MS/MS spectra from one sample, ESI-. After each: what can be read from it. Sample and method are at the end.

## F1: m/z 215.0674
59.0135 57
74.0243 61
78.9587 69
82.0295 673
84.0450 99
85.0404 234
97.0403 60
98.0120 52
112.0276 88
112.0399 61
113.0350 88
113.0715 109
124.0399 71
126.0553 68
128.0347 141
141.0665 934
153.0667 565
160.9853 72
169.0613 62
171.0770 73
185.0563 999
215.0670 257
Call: Ion formula C8H11N2O5-; adduct and structure open. Class: Carboxylic acids and derivatives. Confidence 1.00. Retention time: 2.8 min. Energy setting: 35.
Annotated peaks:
215.0670 = C8H11N2O5- (precursor)
185.0563 = C7H9N2O4- (CH2O lost)
171.0770 = C7H11N2O3- (CO2 lost)
169.0613 = C7H9N2O3- (CH2O2 lost)
153.0667 = C7H9N2O2- (CH2O3 lost)
141.0665 = C6H9N2O2- (C2H2O3 lost)
128.0347 = C5H6NO3- (C3H5NO2 lost)
126.0553 = C6H8NO2- (C2H3NO3 lost)
124.0399 = C6H6NO2- (C2H5NO3 lost)
113.0715 = C5H9N2O- (C3H2O4 lost)
113.0350 = C4H5N2O2- (C4H6O3 lost)
112.0399 = C5H6NO2- (C3H5NO3 lost)
97.0403 = C4H5N2O- (C4H6O4 lost)
85.0404 = C3H5N2O- (C5H6O4 lost)
84.0450 = C4H6NO- (C4H5NO4 lost)
82.0295 = C4H4NO- (C4H7NO4 lost)
74.0243 = C2H4NO2- (C6H7NO3 lost)
59.0135 = C2H3O2- (C6H8N2O3 lost)

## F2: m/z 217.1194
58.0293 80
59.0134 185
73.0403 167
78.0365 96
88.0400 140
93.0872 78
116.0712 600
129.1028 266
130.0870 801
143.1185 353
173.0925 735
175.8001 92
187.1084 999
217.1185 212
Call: Ion C9H17N2O4-, likely [M-H]- of C9H18N2O4; structure open. Class: Carboxylic acids and derivatives. Confidence 0.99. Retention time: 2.8 min. Energy setting: 35.
Annotated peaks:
217.1185 = C9H17N2O4- (precursor)
187.1084 = C8H15N2O3- (CH2O lost)
173.0925 = C7H13N2O3- (C2H4O lost)
143.1185 = C7H15N2O- (C2H2O3 lost)
130.0870 = C6H12NO2- (C3H5NO2 lost)
129.1028 = C6H13N2O- (C3H4O3 lost)
116.0712 = C5H10NO2- (C4H7NO2 lost)
88.0400 = C3H6NO2- (C6H11NO2 lost)
73.0403 = C2H5N2O- (C7H12O3 lost)
59.0134 = C2H3O2- (C7H14N2O2 lost)
58.0293 = C2H4NO- (C7H13NO3 lost)
Structure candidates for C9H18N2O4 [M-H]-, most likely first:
Serylleucine, CC(C)CC(NC(=O)C(N)CO)C(=O)O 23%
Ser-Ile, CCC(C)C(NC(=O)C(N)CO)C(=O)O 6%
none of these 71%

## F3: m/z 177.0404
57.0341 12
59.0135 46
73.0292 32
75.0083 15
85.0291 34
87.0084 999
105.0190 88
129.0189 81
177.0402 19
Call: C6H10O6, seen as [M-H]-. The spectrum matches 2-keto-3-deoxy-d-gluconic acid, OC(CO)C(O)CC(=O)C(=O)O (MSI level 2). Stereochemistry is not determined. Retention time: 2.8 min. Energy setting: 35.
Annotated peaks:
177.0402 = C6H9O6- (precursor)
129.0189 = C5H5O4- (CH4O2 lost)
87.0084 = C3H3O3- (C3H6O3 lost)
85.0291 = C4H5O2- (C2H4O4 lost)
73.0292 = C3H5O2- (C3H4O4 lost)
59.0135 = C2H3O2- acetate or sugar cross-ring ion
57.0341 = C3H5O- (C3H4O5 lost)

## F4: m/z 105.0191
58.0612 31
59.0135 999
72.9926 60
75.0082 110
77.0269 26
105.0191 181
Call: Ion formula C3H5O4-; adduct and structure open. Confidence 1.00. Retention time: 2.9 min. Energy setting: 35.
Annotated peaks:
105.0191 = C3H5O4- (precursor)
75.0082 = C2H3O3- (CH2O lost)
72.9926 = C2HO3- (CH4O lost)
59.0135 = C2H3O2- (CH2O2 lost)

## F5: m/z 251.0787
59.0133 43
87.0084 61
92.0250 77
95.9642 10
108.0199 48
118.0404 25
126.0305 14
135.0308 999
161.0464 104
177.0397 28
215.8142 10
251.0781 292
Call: Putatively Deoxyinosine (C10H12N4O4, [M-H]-): C1(O)CC(n2cnc3c(=O)[nH]cnc32)OC1CO. Retention time: 2.9 min. Energy setting: 35.
Annotated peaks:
251.0781 = C10H11N4O4- (precursor)
161.0464 = C7H5N4O- (C3H6O3 lost)
135.0308 = C5H3N4O- from *n1cnc2c(=O)[nH]cnc21
126.0305 = C4H4N3O2- (C6H7NO2 lost)
118.0404 = C6H4N3- (C4H7NO4 lost)
108.0199 = C4H2N3O- (C6H9NO3 lost)
92.0250 = C4H2N3- (C6H9NO4 lost)

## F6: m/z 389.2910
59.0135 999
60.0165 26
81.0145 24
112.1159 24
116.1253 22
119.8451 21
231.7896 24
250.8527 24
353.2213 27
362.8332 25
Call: Ion formula C21H41O6-; adduct and structure open. Confidence 0.95. Retention time: 2.9 min. Energy setting: 35.
Annotated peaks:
59.0135 = C2H3O2-

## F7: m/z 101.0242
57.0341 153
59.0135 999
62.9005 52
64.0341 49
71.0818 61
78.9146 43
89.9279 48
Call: Ion formula C4H5O3-; adduct and structure open. Confidence 0.95. Retention time: 3.0 min. Energy setting: 35.
Annotated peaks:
59.0135 = C2H3O2- (C2H2O lost)
57.0341 = C3H5O- (CO2 lost)

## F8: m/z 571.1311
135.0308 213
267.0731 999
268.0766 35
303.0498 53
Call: Ion formula C20H24ClN8O10-; adduct and structure open. This ion alone may not settle the call. Confidence 0.97. Retention time: 3.0 min. Energy setting: 35.
Annotated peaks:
135.0308 = C5H3N4O-

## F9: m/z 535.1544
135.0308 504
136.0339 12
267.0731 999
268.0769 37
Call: Ion formula C20H23N8O10-; adduct and structure open. Class: Purine nucleosides. Confidence 0.99. Retention time: 3.1 min. Energy setting: 35.
Annotated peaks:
135.0308 = C5H3N4O-

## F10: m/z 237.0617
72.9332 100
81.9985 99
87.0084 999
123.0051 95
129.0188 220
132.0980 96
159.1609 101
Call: Ion C8H13O8-, likely [M-H]- of C8H14O8; structure open. Confidence 0.96. Retention time: 3.2 min. Energy setting: 35.
Annotated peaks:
129.0188 = C5H5O4- (C3H8O4 lost)
87.0084 = C3H3O3- (C5H10O5 lost)
Structure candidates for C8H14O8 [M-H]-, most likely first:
O=C(O)C(=O)CC(O)C(O)C(O)C(O)CO 41%
3-Deoxy-manno-oct-2-ulosonic acid, O=C(O)C1(O)CC(O)C(O)C(C(O)CO)O1 23%
1,2,3,6,7,8-hexahydroxyoctane-4,5-dione, O=C(C(=O)C(O)C(O)CO)C(O)C(O)CO 8%
none of these 28%

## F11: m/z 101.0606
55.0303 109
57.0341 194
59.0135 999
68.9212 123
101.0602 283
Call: Ion formula C5H9O2-; adduct and structure open. Confidence 0.94. Retention time: 3.2 min. Energy setting: 35.
Annotated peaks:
101.0602 = C5H9O2- (precursor)
59.0135 = C2H3O2- (C3H6 lost)
57.0341 = C3H5O- (C2H4O lost)

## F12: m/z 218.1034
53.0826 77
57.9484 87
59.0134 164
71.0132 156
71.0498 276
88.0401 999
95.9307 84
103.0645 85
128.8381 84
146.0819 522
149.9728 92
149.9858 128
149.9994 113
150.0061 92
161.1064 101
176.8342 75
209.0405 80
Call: C9H17NO5, seen as [M-H]-; assigned to pantothenic acid, CC(C)(CO)C(O)C(=O)NCCC(=O)O. Class: Organooxygen compounds. Confidence 0.91. Retention time: 3.3 min. Energy setting: 35.
Annotated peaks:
146.0819 = C6H12NO3- from *NC(=O)C(O)C(C)(C)CO
88.0401 = C3H6NO2- (C6H10O3 lost)
71.0498 = C4H7O- from *C(C)(C)CO
71.0132 = C3H3O2- (C6H13NO3 lost)
59.0134 = C2H3O2- acetate or sugar cross-ring ion
Structure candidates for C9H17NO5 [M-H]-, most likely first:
pantothenic acid, CC(C)(CO)C(O)C(=O)NCCC(=O)O 91%
none of these 9%

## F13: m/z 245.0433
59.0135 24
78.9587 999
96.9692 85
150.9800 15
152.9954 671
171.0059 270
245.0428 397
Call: Ion formula C6H14O8P-; adduct and structure open. Confidence 1.00. Retention time: 3.6 min. Energy setting: 35.
Annotated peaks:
245.0428 = C6H14O8P- (precursor)
171.0059 = C3H8O6P- (C3H6O2 lost)
152.9954 = C3H6O5P- (C3H8O3 lost)
96.9692 = H2O4P- (C6H12O4 lost)
78.9587 = O3P- (C6H14O5 lost)

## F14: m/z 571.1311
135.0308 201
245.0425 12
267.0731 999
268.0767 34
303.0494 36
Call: Ion formula C20H24ClN8O10-; adduct and structure open. This ion alone may not settle the call. Confidence 0.97. Retention time: 3.6 min. Energy setting: 35.
Annotated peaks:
135.0308 = C5H3N4O-

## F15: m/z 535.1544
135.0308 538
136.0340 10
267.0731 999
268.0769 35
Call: Ion formula C20H23N8O10-; adduct and structure open. Class: Purine nucleosides. Confidence 0.99. Retention time: 3.6 min. Energy setting: 35.
Annotated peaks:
135.0308 = C5H3N4O-

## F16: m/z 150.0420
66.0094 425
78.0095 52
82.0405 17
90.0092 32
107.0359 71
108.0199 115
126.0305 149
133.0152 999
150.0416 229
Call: Neutral formula C5H5N5O ([M-H]-); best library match guanine, SMILES c12[nH]cnc1nc(N)[nH]c2=O. (Imidazopyrimidines). Retention time: 3.8 min. Energy setting: 35.
Annotated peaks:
150.0416 = C5H4N5O- (precursor)
108.0199 = C4H2N3O- (CH2N2 lost)
107.0359 = C4H3N4- (HNCO lost)
90.0092 = C4N3- (CH4N2O lost)
82.0405 = C3H4N3- (C2N2O lost)
78.0095 = C3N3- (C2H4N2O lost)

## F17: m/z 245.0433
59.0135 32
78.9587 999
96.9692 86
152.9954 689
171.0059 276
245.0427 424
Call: Ion formula C6H14O8P-; adduct and structure open. Confidence 1.00. Retention time: 4.0 min. Energy setting: 35.
Annotated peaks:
245.0427 = C6H14O8P- (precursor)
171.0059 = C3H8O6P- (C3H6O2 lost)
152.9954 = C3H6O5P- (C3H8O3 lost)
96.9692 = H2O4P- (C6H12O4 lost)
78.9587 = O3P- (C6H14O5 lost)

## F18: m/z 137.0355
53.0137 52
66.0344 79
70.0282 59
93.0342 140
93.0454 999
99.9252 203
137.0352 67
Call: Ion C6H5N2O2-, likely [M-H]- of C6H6N2O2; structure open. Confidence 0.97. Retention time: 4.0 min. Energy setting: 35.
Annotated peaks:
137.0352 = C6H5N2O2- (precursor)
93.0454 = C5H5N2- (CO2 lost)
66.0344 = C4H4N- (C2HNO2 lost)
53.0137 = C2HN2- (C4H4O2 lost)
Structure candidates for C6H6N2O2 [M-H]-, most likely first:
Urocanic acid, O=C(O)C=Cc1cnc[nH]1 25%
2-aminonicotinic acid, Nc1ncccc1C(=O)O 8%
6-aminonicotinic acid, Nc1ccc(C(=O)O)cn1 3%
none of these 64%

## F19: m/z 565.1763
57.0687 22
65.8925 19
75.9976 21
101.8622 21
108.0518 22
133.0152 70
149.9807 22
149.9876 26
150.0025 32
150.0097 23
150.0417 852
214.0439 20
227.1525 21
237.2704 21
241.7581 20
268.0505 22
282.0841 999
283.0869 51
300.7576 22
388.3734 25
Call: Ion formula C20H25N10O10-; adduct and structure open. Confidence 0.99. Retention time: 4.6 min. Energy setting: 35.
Annotated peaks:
150.0417 = C5H4N5O-

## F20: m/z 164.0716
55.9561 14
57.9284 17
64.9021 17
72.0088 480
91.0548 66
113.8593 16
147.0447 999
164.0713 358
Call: C9H11NO2, seen as [M-H]-; assigned to Phenylalanine, NC(Cc1ccccc1)C(=O)O. Class: Carboxylic acids and derivatives. Confidence 0.97. Retention time: 4.7 min. Energy setting: 35.
Annotated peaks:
164.0713 = C9H10NO2- (precursor)
147.0447 = C9H7O2- (NH3 lost)
91.0548 = C7H7- from *Cc1ccccc1
72.0088 = C2H2NO2- (C7H8 lost)
Structure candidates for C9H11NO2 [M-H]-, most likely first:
Phenylalanine, NC(Cc1ccccc1)C(=O)O 97%
none of these 3%

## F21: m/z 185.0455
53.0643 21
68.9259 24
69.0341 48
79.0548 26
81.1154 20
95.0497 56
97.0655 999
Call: Ion C8H9O5-, likely [M-H]- of C8H10O5; structure open. Confidence 0.97. Retention time: 4.8 min. Energy setting: 35.
Annotated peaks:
97.0655 = C6H9O- (C2O4 lost)
95.0497 = C6H7O- (C2H2O4 lost)
69.0341 = C4H5O- (C4H4O4 lost)
Structure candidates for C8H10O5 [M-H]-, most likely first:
3-(2-hydroxy-4-methyl-5-oxo-2H-furan-3-yl)propanoic acid, CC1=C(CCC(=O)O)C(O)OC1=O 10%
none of these 90%

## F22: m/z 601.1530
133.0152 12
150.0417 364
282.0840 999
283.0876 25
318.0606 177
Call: Ion formula C20H26ClN10O10-; adduct and structure open. This ion alone may not settle the call. Confidence 0.97. Retention time: 4.8 min. Energy setting: 35.
Annotated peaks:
150.0417 = C5H4N5O-

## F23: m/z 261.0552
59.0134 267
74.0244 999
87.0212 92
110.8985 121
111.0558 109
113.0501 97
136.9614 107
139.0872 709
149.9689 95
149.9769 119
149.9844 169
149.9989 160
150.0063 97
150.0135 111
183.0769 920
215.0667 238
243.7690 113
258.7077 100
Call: Ion C9H13N2O5S-, likely [M-H]- of C9H14N2O5S; structure open. Class: Carboxylic acids and derivatives. Confidence 0.94. Retention time: 5.0 min. Energy setting: 35.
Annotated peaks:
215.0667 = C8H11N2O5- (CH2S lost)
183.0769 = C8H11N2O3- (CH2O2S lost)
150.0135 = C8H6OS-•
139.0872 = C7H11N2O- (C2H2O4S lost)
111.0558 = C5H7N2O- (C4H6O4S lost)
74.0244 = C2H4NO2- (C7H9NO3S lost)
59.0134 = C2H3O2-
Structure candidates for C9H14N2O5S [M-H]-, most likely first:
O=C(O)CNC(=O)C1CCSCC(C(=O)O)N1 (in silico) 13%
O=C(O)C(CS)NC(=O)C1CCCN1C(=O)O (in silico) 4%
none of these 83%

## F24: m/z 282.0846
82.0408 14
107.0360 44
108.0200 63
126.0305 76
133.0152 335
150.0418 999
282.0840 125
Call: Level 2: Guanosine | C10H13N5O5 | [M-H]- | Nc1nc(=O)c2ncn(C3OC(CO)C(O)C3O)c2[nH]1. Retention time: 5.0 min. Energy setting: 35.
Annotated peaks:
282.0840 = C10H12N5O5- (precursor)
150.0418 = C5H4N5O- from *n1cnc2c(=O)nc(N)[nH]c21
126.0305 = C4H4N3O2- (C6H8N2O3 lost)
108.0200 = C4H2N3O- (C6H10N2O4 lost)
107.0360 = C4H3N4- (C6H9NO5 lost)
82.0408 = C3H4N3-

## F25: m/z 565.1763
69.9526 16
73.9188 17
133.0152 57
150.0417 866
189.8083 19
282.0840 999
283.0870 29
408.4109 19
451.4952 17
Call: Ion formula C20H25N10O10-; adduct and structure open. Confidence 0.99. Retention time: 5.0 min. Energy setting: 35.
Annotated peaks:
150.0417 = C5H4N5O-

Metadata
Organism or sample type: Vibrio cholerae
Instrument: Thermo Fusion Orbitrap
Material: bacterial cells
Method: hilic neg
Strain: N16961 background
Dataset: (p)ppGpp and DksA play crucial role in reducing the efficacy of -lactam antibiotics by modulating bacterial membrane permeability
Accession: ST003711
